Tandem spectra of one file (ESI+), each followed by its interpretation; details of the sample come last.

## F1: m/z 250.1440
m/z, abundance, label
250.1436, 999, C14H20NO3+ precursor
232.1333, 52, C14H18NO2+ (loss of H2O)
232.0970, 49, 
206.1176, 29, C12H16NO2+ (loss of C2H4O)
205.0617, 13, 
204.1015, 46, 
190.1230, 20, C12H16NO+ (loss of C2H4O2)
190.0865, 32, C11H12NO2+ (loss of C3H8O)
188.1069, 18, C12H14NO+ (loss of C2H6O2)
186.0906, 14, 
176.1071, 28, C11H14NO+ (loss of C3H6O2)
162.0912, 19, C10H12NO+ (loss of C4H8O2)
160.1118, 14, C11H14N+ (loss of C3H6O3)
150.0551, 13, C8H8NO2+
141.0543, 28, C7H9O3+
140.0702, 18, C7H10NO2+
118.0500, 19, C4H8NO3+
113.0590, 15, 
98.0605, 27, C5H8NO+
84.0449, 19, C4H6NO+
60.0449, 13, C2H6NO+
58.0658, 15, C3H8N+
Composition C14H20NO3+; not identified further. Retention time: 1.2 min.

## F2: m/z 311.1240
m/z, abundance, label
311.1237, 999, C14H19N2O6+ precursor
294.0976, 154, C14H16NO6+ (loss of NH3)
293.1536, 218, 
293.1132, 513, C14H17N2O5+ (loss of H2O)
279.1337, 105, 
275.1037, 114, C14H15N2O4+ (loss of 2 H2O)
265.1194, 220, C13H17N2O4+ (loss of CH2O2)
248.0926, 99, C13H14NO4+ (loss of CH5NO2)
247.1077, 208, C13H15N2O3+ (loss of CH2O2 + H2O)
232.1333, 116, 
206.0817, 121, C11H12NO3+
204.1383, 105, C13H18NO+
204.1020, 132, C12H14NO2+
176.1072, 108, C11H14NO+
153.1026, 346, C8H13N2O+
139.0867, 97, C7H11N2O+
136.0760, 817, C8H10NO+
124.0761, 193, C7H10NO+
122.0606, 115, C7H8NO+
110.0600, 126, C6H8NO+
108.0821, 106, C7H10N+
74.0972, 118, C4H12N+
Ion C14H19N2O6+, likely [M+H]+ of C14H18N2O6; structure open. Class: Carboxylic acids and derivatives. Retention time: 1.3 min.

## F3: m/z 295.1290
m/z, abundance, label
295.1301, 999, C14H19N2O5+ precursor
277.1186, 403, C14H17N2O4+ (loss of H2O)
277.0817, 115, 
259.1077, 84, C14H15N2O3+ (loss of 2 H2O)
259.0745, 38, 
251.1391, 58, C13H19N2O3+ (loss of CO2)
251.1036, 46, C12H15N2O4+ (loss of C2H4O)
249.1241, 89, C13H17N2O3+ (loss of CH2O2)
249.0865, 108, 
235.1084, 72, C12H15N2O3+ (loss of C2H4O2)
233.1291, 66, C13H17N2O2+ (loss of CH2O3)
232.0975, 47, C13H14NO3+ (loss of CH5NO2)
231.1126, 52, C13H15N2O2+ (loss of CH2O2 + H2O)
218.0826, 40, C12H12NO3+ (loss of C2H7NO2)
206.0817, 43, C11H12NO3+ (loss of C3H7NO2)
205.0979, 57, C11H13N2O2+ (loss of C3H6O3)
189.0545, 48, C11H9O3+
188.1074, 46, C12H14NO+
178.0863, 48, C10H12NO2+
162.0919, 43, C10H12NO+
136.0760, 43, C8H10NO+
123.0790, 55, 
Composition C14H19N2O5+; not identified further. Retention time: 1.3 min.

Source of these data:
Source given for the study: environmental samples
Acquired on: Q Exactive HF
Preparation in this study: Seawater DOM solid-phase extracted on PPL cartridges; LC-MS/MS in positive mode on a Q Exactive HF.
Method: LC-MS/MS positive mode, Q Exactive HF
Setting: ocean cast 12
Material: seawater dissolved organic matter
Extract: PPL solid-phase extraction
Title: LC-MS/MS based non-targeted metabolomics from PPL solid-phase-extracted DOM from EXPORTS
